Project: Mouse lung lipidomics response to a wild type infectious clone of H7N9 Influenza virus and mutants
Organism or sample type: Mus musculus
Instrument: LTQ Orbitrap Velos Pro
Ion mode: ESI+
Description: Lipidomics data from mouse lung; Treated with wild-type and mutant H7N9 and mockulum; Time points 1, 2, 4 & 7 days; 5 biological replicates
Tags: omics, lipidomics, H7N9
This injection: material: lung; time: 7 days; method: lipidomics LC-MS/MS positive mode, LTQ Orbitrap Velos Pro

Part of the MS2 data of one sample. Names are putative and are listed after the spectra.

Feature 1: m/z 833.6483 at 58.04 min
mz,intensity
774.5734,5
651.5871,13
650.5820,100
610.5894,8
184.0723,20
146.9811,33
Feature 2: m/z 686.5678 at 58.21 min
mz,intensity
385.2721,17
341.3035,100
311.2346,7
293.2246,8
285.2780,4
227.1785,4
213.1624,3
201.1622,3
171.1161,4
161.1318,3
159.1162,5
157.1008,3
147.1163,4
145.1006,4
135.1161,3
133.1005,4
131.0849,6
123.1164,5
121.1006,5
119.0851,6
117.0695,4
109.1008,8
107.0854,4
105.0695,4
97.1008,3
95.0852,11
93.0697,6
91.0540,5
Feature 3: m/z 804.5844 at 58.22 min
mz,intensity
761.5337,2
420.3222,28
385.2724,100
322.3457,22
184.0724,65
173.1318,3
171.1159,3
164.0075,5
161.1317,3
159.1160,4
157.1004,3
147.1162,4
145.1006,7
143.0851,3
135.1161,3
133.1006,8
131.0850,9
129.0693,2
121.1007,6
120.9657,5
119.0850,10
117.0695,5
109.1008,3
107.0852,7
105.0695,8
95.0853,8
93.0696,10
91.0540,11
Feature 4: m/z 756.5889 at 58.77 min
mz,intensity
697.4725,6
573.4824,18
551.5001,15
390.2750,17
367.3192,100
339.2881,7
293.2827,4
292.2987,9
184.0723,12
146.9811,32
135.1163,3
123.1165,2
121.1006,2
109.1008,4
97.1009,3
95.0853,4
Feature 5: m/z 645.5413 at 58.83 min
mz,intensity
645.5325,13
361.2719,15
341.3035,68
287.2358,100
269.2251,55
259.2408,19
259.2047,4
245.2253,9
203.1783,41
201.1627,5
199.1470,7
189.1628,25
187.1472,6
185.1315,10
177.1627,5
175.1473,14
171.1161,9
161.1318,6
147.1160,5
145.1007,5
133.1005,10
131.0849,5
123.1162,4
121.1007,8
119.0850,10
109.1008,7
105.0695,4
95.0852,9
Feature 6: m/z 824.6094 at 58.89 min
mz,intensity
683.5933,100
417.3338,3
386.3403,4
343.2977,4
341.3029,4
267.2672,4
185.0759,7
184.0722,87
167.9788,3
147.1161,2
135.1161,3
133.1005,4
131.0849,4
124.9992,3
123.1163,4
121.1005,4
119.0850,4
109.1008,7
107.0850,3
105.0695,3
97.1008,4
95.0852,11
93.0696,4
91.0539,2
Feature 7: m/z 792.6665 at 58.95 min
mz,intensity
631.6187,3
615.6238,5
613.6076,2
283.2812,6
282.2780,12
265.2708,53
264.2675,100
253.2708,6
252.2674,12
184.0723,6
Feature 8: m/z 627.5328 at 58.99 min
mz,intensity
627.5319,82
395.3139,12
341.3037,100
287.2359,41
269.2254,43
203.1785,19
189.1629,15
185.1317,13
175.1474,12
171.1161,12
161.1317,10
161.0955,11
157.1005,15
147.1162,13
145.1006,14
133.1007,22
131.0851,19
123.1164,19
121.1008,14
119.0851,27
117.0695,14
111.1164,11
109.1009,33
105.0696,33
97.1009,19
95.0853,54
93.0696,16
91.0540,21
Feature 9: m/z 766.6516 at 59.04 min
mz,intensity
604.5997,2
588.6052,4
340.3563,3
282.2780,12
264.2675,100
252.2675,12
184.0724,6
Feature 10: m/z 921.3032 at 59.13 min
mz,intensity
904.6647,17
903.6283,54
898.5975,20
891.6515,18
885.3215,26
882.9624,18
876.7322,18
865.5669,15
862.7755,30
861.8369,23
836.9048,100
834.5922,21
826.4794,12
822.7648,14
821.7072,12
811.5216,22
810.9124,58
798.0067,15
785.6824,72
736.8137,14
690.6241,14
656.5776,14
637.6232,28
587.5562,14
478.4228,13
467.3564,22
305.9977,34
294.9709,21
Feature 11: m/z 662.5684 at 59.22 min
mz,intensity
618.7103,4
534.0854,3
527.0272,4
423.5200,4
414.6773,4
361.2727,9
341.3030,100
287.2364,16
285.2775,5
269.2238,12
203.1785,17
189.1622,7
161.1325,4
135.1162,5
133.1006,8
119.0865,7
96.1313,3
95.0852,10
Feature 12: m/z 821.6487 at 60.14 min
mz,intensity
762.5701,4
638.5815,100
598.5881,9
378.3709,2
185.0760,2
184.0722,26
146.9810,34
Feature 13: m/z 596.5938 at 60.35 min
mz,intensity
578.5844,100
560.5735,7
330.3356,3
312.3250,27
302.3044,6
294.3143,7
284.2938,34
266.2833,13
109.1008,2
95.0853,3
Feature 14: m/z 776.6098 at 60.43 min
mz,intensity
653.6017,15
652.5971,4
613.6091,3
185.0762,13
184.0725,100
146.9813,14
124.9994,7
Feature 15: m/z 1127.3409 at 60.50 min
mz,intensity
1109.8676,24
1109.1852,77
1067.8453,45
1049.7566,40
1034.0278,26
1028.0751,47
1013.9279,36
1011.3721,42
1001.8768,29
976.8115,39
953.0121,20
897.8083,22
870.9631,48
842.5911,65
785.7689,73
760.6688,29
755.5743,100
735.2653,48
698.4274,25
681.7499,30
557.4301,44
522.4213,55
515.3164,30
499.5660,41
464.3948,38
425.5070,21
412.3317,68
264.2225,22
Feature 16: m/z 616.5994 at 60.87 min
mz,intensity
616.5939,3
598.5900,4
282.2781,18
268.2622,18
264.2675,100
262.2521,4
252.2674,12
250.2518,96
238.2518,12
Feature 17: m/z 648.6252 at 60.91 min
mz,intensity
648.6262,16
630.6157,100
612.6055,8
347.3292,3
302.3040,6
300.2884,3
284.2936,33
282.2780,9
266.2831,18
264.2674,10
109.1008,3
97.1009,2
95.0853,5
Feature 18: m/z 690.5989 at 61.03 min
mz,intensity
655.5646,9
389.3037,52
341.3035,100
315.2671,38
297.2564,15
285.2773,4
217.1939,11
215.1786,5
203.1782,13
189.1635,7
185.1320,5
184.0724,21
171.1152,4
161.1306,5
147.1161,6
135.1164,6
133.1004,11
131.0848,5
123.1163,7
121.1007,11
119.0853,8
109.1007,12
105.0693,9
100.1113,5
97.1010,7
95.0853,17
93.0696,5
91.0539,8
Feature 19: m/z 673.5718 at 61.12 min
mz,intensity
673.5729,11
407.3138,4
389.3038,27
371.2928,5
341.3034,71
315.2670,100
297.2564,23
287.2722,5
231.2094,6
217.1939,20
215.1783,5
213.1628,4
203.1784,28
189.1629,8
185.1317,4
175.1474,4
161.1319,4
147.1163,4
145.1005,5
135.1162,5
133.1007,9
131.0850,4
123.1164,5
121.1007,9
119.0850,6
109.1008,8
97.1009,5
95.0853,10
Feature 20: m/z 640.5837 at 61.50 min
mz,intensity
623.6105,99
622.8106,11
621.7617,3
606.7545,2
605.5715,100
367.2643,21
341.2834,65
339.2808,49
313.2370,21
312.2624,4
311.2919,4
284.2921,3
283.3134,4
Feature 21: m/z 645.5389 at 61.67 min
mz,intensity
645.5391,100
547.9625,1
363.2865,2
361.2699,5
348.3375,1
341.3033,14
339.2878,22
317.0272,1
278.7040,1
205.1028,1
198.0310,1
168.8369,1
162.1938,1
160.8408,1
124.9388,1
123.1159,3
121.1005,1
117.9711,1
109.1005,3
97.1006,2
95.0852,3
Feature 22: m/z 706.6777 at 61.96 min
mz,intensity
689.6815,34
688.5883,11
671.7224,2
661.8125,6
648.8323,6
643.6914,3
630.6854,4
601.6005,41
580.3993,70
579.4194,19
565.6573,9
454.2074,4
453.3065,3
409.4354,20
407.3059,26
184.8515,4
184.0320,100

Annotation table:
1 (833.6483): [M+Na]+ of SM 42:3;O2, C47H91N2O6P.
2 (686.5678): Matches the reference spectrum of DG 18:0_22:6: C43H72O5, ion [M+NH4]+.
3 (804.5844): Composition C47H83NO7P+; not identified further. Likely class: Glycerophospholipids.
4 (756.5889): Composition C43H83NO7P+; not identified further.
5 (645.5413): Likely formula C41H72O5 ([M+H]+, ion C41H73O5+). Likely class: Glycerolipids.
6 (824.6094): Fragment formulas: 683.5933 C45H79O4+, 184.0722 C5H15NO4P+. Composition C47H87NO8P+; not identified further. Estimated probability 0.99.
7 (792.6665): Main product ions: 282.2780 C18H36NO+, 264.2675 C18H34N+, 252.2674 C17H34N+. Likely formula C48H91NO8 ([M+H-H2O]+, ion C48H90NO7+). Likely class: Sphingolipids. Estimated probability 0.98.
8 (627.5328): Main product ions: 341.3037 C21H41O3+, 287.2359 C20H31O+, 269.2254 C20H29+, 95.0853 C7H11+. Likely formula C41H72O5 ([M+H-H2O]+, ion C41H71O4+). Likely class: Glycerolipids. Estimated probability 0.93.
9 (766.6516): Likely formula C46H89NO8 ([M+H-H2O]+, ion C46H88NO7+). Likely class: Sphingolipids. Estimated probability 0.99.
10 (921.3032): No confident match or formula.
11 (662.5684): Likely formula C41H72O5 ([M+NH4]+, ion C41H76NO5+).
12 (821.6487): Likely formula C46H91N2O6P ([M+Na]+, ion C46H91N2NaO6P+). Likely class: Sphingolipids.
13 (596.5938): The precursor loses H2O (water) to 578.5844. Lipid Cer 38:0;O2 (C38H77NO3, [M+H]+), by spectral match. Belongs to ceramide.
14 (776.6098): [M+H]+ of PC 35:0, C43H86NO8P. Estimated probability 0.95.
15 (1127.3409): Not annotated.
16 (616.5994): ceramide; Cer 41:2;O2; C41H79NO3; [M+H-H2O]+.
17 (648.6252): Likely formula C42H81NO3 ([M+H]+, ion C42H82NO3+).
18 (690.5989): Assigned ions: 389.3037 C25H41O3+, 341.3035 C21H41O3+, 315.2671 C22H35O+, 297.2564 C22H33+, 203.1782 C15H23+, 95.0853 C7H11+. Head-group and chain ions give diacylglycerol: DG 18:0_22:4, C43H76O5, [M+NH4]+. Double-bond positions are not determined.
19 (673.5718): Likely formula C43H76O5 ([M+H]+, ion C43H77O5+). Likely class: Glycerolipids.
20 (640.5837): Composition C39H78NO5+; not identified further. Estimated probability 1.00.
21 (645.5389): Likely formula C39H74O5 ([M+Na]+, ion C39H74NaO5+).
22 (706.6777): No annotation.
